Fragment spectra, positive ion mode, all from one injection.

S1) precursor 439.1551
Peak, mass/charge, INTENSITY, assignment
1, 83.010, 73, 
2, 84.018, 57, 
3, 95.010, 141, C3H4NaO2+
4, 96.018, 87, 
5, 107.048, 2448, C7H7O+
6, 113.020, 251, C3H6NaO3+
7, 126.028, 77, 
8, 129.030, 139, C7H6NaO+
9, 157.046, 96, 
10, 171.062, 1403, C6H12NaO4+
11, 185.041, 560, C6H10NaO5+
12, 200.138, 64, 
13, 201.036, 104, C6H10NaO6+
14, 202.058, 262, C10H11NaO3+•
15, 203.051, 129, C6H12NaO6+
16, 243.084, 62, 
17, 259.077, 139, C9H16NaO7+ loss of C10H12O3
18, 277.102, 88, 
19, 309.093, 229, C13H18NaO7+ loss of C6H10O3
20, 333.115, 163, 
21, 348.147, 56, 
22, 439.155, 10000, C19H28NaO10+ (precursor)
Interpretation: Ion formula C19H28NaO10+; adduct and structure open. Likely class: Organooxygen compounds. Observed at 1.8 min.

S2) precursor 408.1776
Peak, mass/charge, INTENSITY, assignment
1, 83.085, 1981, C6H11+
2, 84.044, 508, C4H6NO+
3, 116.016, 2177, C4H6NOS+
4, 129.065, 297, C5H9N2O2+
5, 130.049, 382, C5H8NO3+
6, 144.010, 2070, C5H6NO2S+
7, 159.083, 3481, C8H15OS+
8, 162.021, 10000, C5H8NO3S+
9, 176.109, 293, C8H18NOS+
10, 246.989, 273, 
11, 262.109, 4165, C11H20NO4S+ loss of C5H10N2O3
12, 279.136, 1562, C11H23N2O4S+ loss of C5H7NO3
13, 307.009, 272, 
14, 333.146, 836, C14H25N2O5S+ loss of C2H5NO2
15, 408.178, 418, C16H30N3O7S+ (precursor)
Interpretation: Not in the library, but it fragments like S-hexyl-glutathione (CCCCCCSCC(NC(=O)CCC(N)C(=O)O)C(=O)NCC(=O)O) offset by +15.9949 = +O. 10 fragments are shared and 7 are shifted. Formula C16H29N3O7S, [M+H]+. Treat the relationship as a lead only. Observed at 1.8 min.

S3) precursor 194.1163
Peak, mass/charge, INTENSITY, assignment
1, 91.054, 127, 
2, 107.048, 467, C7H7O+ loss of C4H9NO
3, 107.959, 117, 
4, 108.960, 336, 
5, 111.968, 1005, 
6, 129.978, 665, 
7, 135.043, 4778, C8H7O2+ loss of C3H9N
8, 152.950, 102, 
9, 170.972, 152, 
10, 188.923, 141, 
11, 194.116, 10000, C11H16NO2+ (precursor)
Interpretation: Ion formula C11H16NO2+; adduct and structure open. Observed at 1.9 min.
Structure candidates for C11H16NO2 [M]+, most likely first: (4-carboxyphenyl)methyl-trimethylazanium, C[N+](C)(C)Cc1ccc(C(=O)O)cc1 (37%); other (63%)

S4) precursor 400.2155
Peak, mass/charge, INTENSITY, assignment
1, 81.033, 253, 
2, 85.028, 10000, C4H5O2+
3, 87.044, 351, 
4, 91.039, 576, C3H7O3+
5, 97.028, 5698, C5H5O2+
6, 99.044, 404, C5H7O2+
7, 103.038, 280, 
8, 107.048, 299, 
9, 109.028, 817, C6H5O2+
10, 115.038, 3425, C5H7O3+
11, 127.038, 4919, C6H7O3+
12, 133.049, 2913, C5H9O4+
13, 145.049, 9536, C6H9O4+
14, 150.075, 465, C5H12NO4+
15, 163.059, 2527, C6H11O5+
16, 223.059, 538, 
17, 241.069, 799, 
18, 251.147, 730, C11H23O6+ loss of C5H11NO4
19, 259.080, 1043, 
20, 295.100, 342, 
Interpretation: Ion C16H34NO10+, likely [M+NH4]+ of C16H30O10; structure open. Likely class: Fatty Acyls. Observed at 2.0 min.
Structure candidates for C16H30O10 [M+NH4]+, most likely first: CC(C)CCOC1OC(COC2OCC(O)C(O)C2O)C(O)C(O)C1O (13%); CCCCCOC1OC(COC2OCC(O)C(O)C2O)C(O)C(O)C1O (in silico) (7%); other (80%)

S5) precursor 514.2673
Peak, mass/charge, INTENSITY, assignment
1, 107.048, 3542, C7H7O+
2, 121.846, 251, 
3, 150.090, 840, C9H12NO+
4, 256.131, 530, C16H18NO2+
5, 259.142, 10000, C15H19N2O2+
6, 274.224, 274, 
7, 285.158, 2466, C17H21N2O2+
8, 302.184, 2983, C17H24N3O2+
9, 311.366, 308, 
10, 365.184, 3848, C22H25N2O3+ loss of C9H11NO
11, 367.167, 345, 
12, 408.225, 4924, C24H30N3O3+ loss of C7H6O
13, 514.266, 9541, C31H36N3O4+ (precursor)
Interpretation: Ion C31H36N3O4+, likely [M+H]+ of C31H35N3O4; structure open. Observed at 2.2 min.

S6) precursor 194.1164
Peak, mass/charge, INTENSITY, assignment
1, 107.048, 432, C7H7O+ loss of C4H9NO
2, 108.960, 229, 
3, 111.968, 1010, 
4, 129.978, 536, 
5, 135.043, 4902, C8H7O2+ loss of C3H9N
6, 170.972, 151, 
7, 188.923, 111, 
8, 194.116, 10000, C11H16NO2+ (precursor)
Interpretation: Ion formula C11H16NO2+; adduct and structure open. Observed at 2.2 min.
Structure candidates for C11H16NO2 [M]+, most likely first: (4-carboxyphenyl)methyl-trimethylazanium, C[N+](C)(C)Cc1ccc(C(=O)O)cc1 (37%); other (63%)

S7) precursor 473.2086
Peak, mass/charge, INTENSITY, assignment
1, 85.028, 1563, C4H5O2+
2, 97.028, 2184, C5H5O2+
3, 103.038, 923, C4H7O3+
4, 115.038, 1490, C5H7O3+
5, 127.038, 983, C6H7O3+
6, 133.049, 1056, C5H9O4+
7, 144.080, 5773, C10H10N+
8, 145.049, 1248, C6H9O4+
9, 158.096, 1977, C11H12N+
10, 160.075, 1187, C10H10NO+
11, 162.090, 8508, C10H12NO+
12, 174.090, 1128, C11H12NO+
13, 184.074, 1050, C12H10NO+
14, 186.090, 4340, C12H12NO+
15, 204.101, 10000, C12H14NO2+
16, 258.112, 1953, C15H16NO3+
17, 276.122, 2500, C15H18NO4+ loss of C6H15NO6
18, 288.122, 2198, 
19, 294.133, 1854, C15H20NO5+ loss of C6H13NO5
20, 306.133, 2795, C19H18N2O2+•
21, 420.166, 1329, 
22, 438.174, 1283, C21H28NO9+ loss of H2O + NH3
Interpretation: Ion C21H33N2O10+, likely [M+NH4]+ of C21H29NO10; structure open. Observed at 2.3 min.

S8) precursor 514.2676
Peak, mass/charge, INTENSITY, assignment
1, 107.048, 2971, C7H7O+
2, 150.091, 370, 
3, 152.093, 335, 
4, 259.142, 10000, C15H19N2O2+
5, 285.157, 1002, C17H21N2O2+
6, 302.184, 1876, C17H24N3O2+
7, 365.184, 4170, C22H25N2O3+ loss of C9H11NO
8, 367.150, 378, 
9, 401.937, 238, 
10, 408.225, 2534, C24H30N3O3+ loss of C7H6O
11, 514.266, 9824, C31H36N3O4+ (precursor)
Interpretation: Ion C31H36N3O4+, likely [M+H]+ of C31H35N3O4; structure open. Observed at 2.3 min.

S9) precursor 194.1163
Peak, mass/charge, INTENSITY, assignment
1, 107.048, 358, C7H7O+ loss of C4H9NO
2, 108.960, 206, 
3, 111.968, 1172, 
4, 129.978, 721, 
5, 135.043, 4558, C8H7O2+ loss of C3H9N
6, 170.972, 109, 
7, 194.116, 10000, C11H16NO2+ (precursor)
Interpretation: Ion formula C11H16NO2+; adduct and structure open. Observed at 2.3 min.
Structure candidates for C11H16NO2 [M]+, most likely first: (4-carboxyphenyl)methyl-trimethylazanium, C[N+](C)(C)Cc1ccc(C(=O)O)cc1 (37%); other (63%)

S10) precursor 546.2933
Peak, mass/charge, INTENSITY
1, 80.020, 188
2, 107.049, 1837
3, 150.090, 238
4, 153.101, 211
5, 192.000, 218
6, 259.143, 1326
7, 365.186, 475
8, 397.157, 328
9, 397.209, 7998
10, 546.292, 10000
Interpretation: Unknown. Observed at 2.4 min.

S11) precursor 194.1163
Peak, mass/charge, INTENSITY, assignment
1, 107.048, 406, C7H7O+ loss of C4H9NO
2, 108.960, 278, 
3, 111.968, 1181, 
4, 129.978, 641, 
5, 130.016, 143, 
6, 135.043, 5054, C8H7O2+ loss of C3H9N
7, 152.994, 104, 
8, 170.972, 124, 
9, 194.116, 10000, C11H16NO2+ (precursor)
Interpretation: Ion formula C11H16NO2+; adduct and structure open. Observed at 2.4 min.
Structure candidates for C11H16NO2 [M]+, most likely first: (4-carboxyphenyl)methyl-trimethylazanium, C[N+](C)(C)Cc1ccc(C(=O)O)cc1 (37%); other (63%)

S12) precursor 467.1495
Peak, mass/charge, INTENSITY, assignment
1, 107.048, 552, C7H7O+
2, 157.046, 354, 
3, 185.041, 255, 
4, 227.051, 209, 
5, 245.062, 10000, C8H14NaO7+
6, 361.108, 8022, C13H22NaO10+ loss of C7H6O
7, 467.149, 3457, C20H28NaO11+ (precursor)
Interpretation: Ion C20H28NaO11+, likely [M+Na]+ of C20H28O11; structure open. Observed at 2.5 min.

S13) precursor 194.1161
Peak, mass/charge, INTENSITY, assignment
1, 107.048, 397, C7H7O+ loss of C4H9NO
2, 108.960, 260, 
3, 111.968, 1302, 
4, 129.978, 584, 
5, 135.043, 4500, C8H7O2+ loss of C3H9N
6, 142.977, 108, 
7, 152.994, 96, 
8, 170.972, 106, 
9, 194.116, 10000, C11H16NO2+ (precursor)
Interpretation: Ion formula C11H16NO2+; adduct and structure open. Observed at 2.5 min.
Structure candidates for C11H16NO2 [M]+, most likely first: (4-carboxyphenyl)methyl-trimethylazanium, C[N+](C)(C)Cc1ccc(C(=O)O)cc1 (37%); other (63%)

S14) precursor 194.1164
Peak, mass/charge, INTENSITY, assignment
1, 88.952, 114, 
2, 107.048, 426, C7H7O+ loss of C4H9NO
3, 108.960, 255, 
4, 111.968, 1207, 
5, 129.978, 783, 
6, 130.016, 101, 
7, 135.043, 4700, C8H7O2+ loss of C3H9N
8, 170.972, 133, 
9, 194.116, 10000, C11H16NO2+ (precursor)
Interpretation: Ion formula C11H16NO2+; adduct and structure open. Observed at 2.6 min.
Structure candidates for C11H16NO2 [M]+, most likely first: (4-carboxyphenyl)methyl-trimethylazanium, C[N+](C)(C)Cc1ccc(C(=O)O)cc1 (37%); other (63%)

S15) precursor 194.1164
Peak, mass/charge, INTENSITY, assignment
1, 88.952, 120, 
2, 107.048, 396, C7H7O+ loss of C4H9NO
3, 107.959, 132, 
4, 108.960, 271, 
5, 111.968, 1281, 
6, 129.978, 912, 
7, 130.016, 110, 
8, 135.043, 4883, C8H7O2+ loss of C3H9N
9, 152.994, 107, 
10, 170.972, 158, 
11, 194.116, 10000, C11H16NO2+ (precursor)
Interpretation: Ion formula C11H16NO2+; adduct and structure open. Observed at 2.7 min.
Structure candidates for C11H16NO2 [M]+, most likely first: (4-carboxyphenyl)methyl-trimethylazanium, C[N+](C)(C)Cc1ccc(C(=O)O)cc1 (37%); other (63%)

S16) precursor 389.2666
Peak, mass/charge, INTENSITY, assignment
1, 83.049, 10000, C5H7O+
2, 95.085, 885, C7H11+
3, 107.085, 1366, C8H11+
4, 121.028, 917, C7H5O2+
5, 121.100, 907, C9H13+
6, 135.079, 1926, C9H11O+
7, 135.116, 1287, C10H15+
8, 137.095, 1421, C9H13O+
9, 149.096, 887, C10H13O+
10, 159.115, 1587, C12H15+
11, 161.095, 3926, C11H13O+
12, 161.131, 1642, C12H17+
13, 173.132, 1334, C13H17+
14, 175.111, 1093, C12H15O+
15, 177.126, 2102, C12H17O+
16, 179.142, 4978, C12H19O+
17, 217.158, 916, C15H21O+ loss of C9H16O3
18, 219.137, 4944, C14H19O2+ loss of C10H18O2
19, 237.147, 4771, C14H21O3+ loss of C10H16O
20, 353.245, 1000, C24H33O2+ loss of 2 H2O
21, 371.255, 1588, C24H35O3+ loss of H2O
22, 389.266, 1296, C24H37O4+ (precursor)
Interpretation: Ion formula C24H37O4+; adduct and structure open. Observed at 2.7 min.

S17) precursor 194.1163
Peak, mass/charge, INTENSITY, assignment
1, 107.048, 431, C7H7O+ loss of C4H9NO
2, 108.960, 275, 
3, 111.968, 1442, 
4, 129.978, 784, 
5, 130.016, 121, 
6, 135.043, 4958, C8H7O2+ loss of C3H9N
7, 152.950, 120, 
8, 170.972, 116, 
9, 194.116, 10000, C11H16NO2+ (precursor)
Interpretation: Ion formula C11H16NO2+; adduct and structure open. Observed at 2.8 min.
Structure candidates for C11H16NO2 [M]+, most likely first: (4-carboxyphenyl)methyl-trimethylazanium, C[N+](C)(C)Cc1ccc(C(=O)O)cc1 (37%); other (63%)

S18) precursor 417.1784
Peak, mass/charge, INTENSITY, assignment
1, 107.048, 8862, C7H7O+
2, 130.064, 3994, C9H8N+
3, 144.080, 215, 
4, 146.059, 1132, C9H8NO+
5, 188.069, 9023, C11H10NO2+
6, 200.069, 217, 
7, 205.096, 381, 
8, 234.090, 887, C16H12NO+ loss of C9H13NO3
9, 248.106, 338, 
10, 294.111, 10000, C18H16NO3+ loss of C7H9NO
11, 311.137, 1517, C18H19N2O3+ loss of C7H6O
12, 400.152, 1545, C25H22NO4+ loss of NH3
Interpretation: Ion C25H25N2O4+, likely [M+H]+ of C25H24N2O4; structure open. Observed at 2.8 min.

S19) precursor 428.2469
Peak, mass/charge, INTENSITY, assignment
1, 85.028, 10000, C4H5O2+
2, 86.096, 500, 
3, 87.044, 702, C4H7O2+
4, 95.049, 653, C6H7O+
5, 97.028, 6587, C5H5O2+
6, 99.044, 661, C5H7O2+
7, 101.888, 547, 
8, 107.048, 737, C7H7O+
9, 109.028, 1067, C6H5O2+
10, 115.038, 3682, C5H7O3+
11, 127.038, 4641, C6H7O3+
12, 133.049, 5317, C5H9O4+
13, 145.049, 8325, C6H9O4+
14, 163.059, 1499, C6H11O5+
15, 163.074, 560, C10H11O2+
16, 206.006, 864, 
17, 241.069, 1155, 
18, 271.992, 603, 
19, 279.178, 751, C13H27O6+ loss of C5H11NO4
20, 369.239, 726, 
Interpretation: Ion C18H38NO10+, likely [M+NH4]+ of C18H34O10; structure open. Observed at 2.8 min.

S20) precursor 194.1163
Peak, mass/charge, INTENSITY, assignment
1, 88.952, 175, 
2, 107.049, 387, C7H7O+ loss of C4H9NO
3, 108.961, 283, 
4, 111.968, 1565, 
5, 129.978, 802, 
6, 130.016, 112, 
7, 135.043, 5181, C8H7O2+ loss of C3H9N
8, 152.994, 113, 
9, 170.972, 108, 
10, 194.116, 10000, C11H16NO2+ (precursor)
Interpretation: Ion formula C11H16NO2+; adduct and structure open. Observed at 2.9 min.
Structure candidates for C11H16NO2 [M]+, most likely first: (4-carboxyphenyl)methyl-trimethylazanium, C[N+](C)(C)Cc1ccc(C(=O)O)cc1 (37%); other (63%)

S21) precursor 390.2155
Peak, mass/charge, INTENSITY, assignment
1, 175.110, 159, 
2, 176.118, 585, C10H14N3+
3, 190.133, 477, C11H16N3+
4, 282.158, 2080, C17H20N3O+ loss of C7H8O
5, 283.166, 7075, C17H21N3O+•
6, 390.215, 10000, C24H28N3O2+ (precursor)
Interpretation: Best ion formula, uncertain: C24H28N3O2+. Observed at 2.9 min.

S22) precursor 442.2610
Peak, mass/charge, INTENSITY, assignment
1, 81.033, 376, 
2, 85.028, 10000, C4H5O2+
3, 87.044, 467, C4H7O2+
4, 91.038, 648, C3H7O3+
5, 97.028, 6333, C5H5O2+
6, 99.043, 356, C5H7O2+
7, 103.038, 352, C4H7O3+
8, 107.048, 1447, 
9, 109.028, 931, C6H5O2+
10, 115.038, 3376, C5H7O3+
11, 124.022, 480, 
12, 127.038, 4749, C6H7O3+
13, 133.049, 3838, C5H9O4+
14, 145.049, 8667, C6H9O4+
15, 150.075, 370, C5H12NO4+
16, 163.059, 1851, C6H11O5+
17, 223.059, 648, C11H11O5+
18, 230.064, 471, 
19, 241.069, 920, C11H13O6+
20, 259.079, 895, 
21, 293.195, 467, C14H29O6+ loss of C5H11NO4
22, 295.100, 309, 
Interpretation: Neutral formula C19H36O10 ([M+NH4]+); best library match 2-octoxy-6-[[(2S,3R,4S,5R)-3,4,5-trihydroxyoxan-2-yl]oxymethyl]oxane-3,4,5-triol, SMILES CCCCCCCCOC1OC(COC2OCC(O)C(O)C2O)C(O)C(O)C1O. A positional isomer or stereoisomer could give the same spectrum. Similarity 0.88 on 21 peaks. Observed at 2.9 min.

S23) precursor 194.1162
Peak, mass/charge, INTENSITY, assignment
1, 107.048, 428, C7H7O+ loss of C4H9NO
2, 108.961, 228, 
3, 111.968, 1395, 
4, 129.978, 870, 
5, 130.016, 114, 
6, 135.043, 4697, C8H7O2+ loss of C3H9N
7, 152.994, 156, 
8, 170.972, 139, 
9, 194.116, 10000, C11H16NO2+ (precursor)
Interpretation: Ion formula C11H16NO2+; adduct and structure open. Observed at 3.0 min.
Structure candidates for C11H16NO2 [M]+, most likely first: (4-carboxyphenyl)methyl-trimethylazanium, C[N+](C)(C)Cc1ccc(C(=O)O)cc1 (37%); other (63%)

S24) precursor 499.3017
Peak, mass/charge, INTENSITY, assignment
1, 95.049, 1912, C6H7O+
2, 97.064, 2457, C6H9O+
3, 107.048, 2271, C7H7O+
4, 107.085, 2213, C8H11+
5, 109.101, 2527, C8H13+
6, 111.080, 10000, C7H11O+
7, 123.080, 2871, C8H11O+
8, 135.079, 3433, C9H11O+
9, 139.074, 4253, C8H11O2+
10, 145.100, 2076, C11H13+
11, 165.090, 2629, C10H13O2+
12, 171.116, 2351, C13H15+
13, 181.042, 2844, 
14, 183.116, 2837, C14H15+
15, 189.126, 2588, C13H17O+
16, 283.167, 1896, C19H23O2+
17, 315.193, 1898, C20H27O3+ loss of C10H16O3
18, 341.209, 2048, C22H29O3+ loss of C8H14O3
19, 369.204, 4290, C23H29O4+ loss of C7H14O2
20, 387.213, 4104, C23H31O5+ loss of C7H12O
21, 481.292, 4666, C30H41O5+ loss of H2O
22, 499.305, 3118, C30H43O6+ (precursor)
Interpretation: Ion formula C30H43O6+; adduct and structure open. Likely class: Steroids and steroid derivatives. Observed at 3.1 min.

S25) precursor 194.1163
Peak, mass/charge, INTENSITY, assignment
1, 107.048, 293, C7H7O+ loss of C4H9NO
2, 108.961, 278, 
3, 111.968, 1506, 
4, 129.978, 759, 
5, 130.016, 145, 
6, 135.043, 4897, C8H7O2+ loss of C3H9N
7, 152.994, 122, 
8, 194.116, 10000, C11H16NO2+ (precursor)
Interpretation: Ion formula C11H16NO2+; adduct and structure open. Observed at 3.1 min.
Structure candidates for C11H16NO2 [M]+, most likely first: (4-carboxyphenyl)methyl-trimethylazanium, C[N+](C)(C)Cc1ccc(C(=O)O)cc1 (37%); other (63%)

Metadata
Organism: Cucumis melo
MS platform: Q Exactive
Preparation in this study: Radicles extracted with methanol; C18 UHPLC (Kinetex 50x2 mm) with water/acetonitrile + 0.1% formic acid gradient; Q-Exactive positive-mode data-dependent MS/MS.
Sample metadata: treatment: TasA; material: seed radicle
Title: Bacterized roots 3 (missing samples)
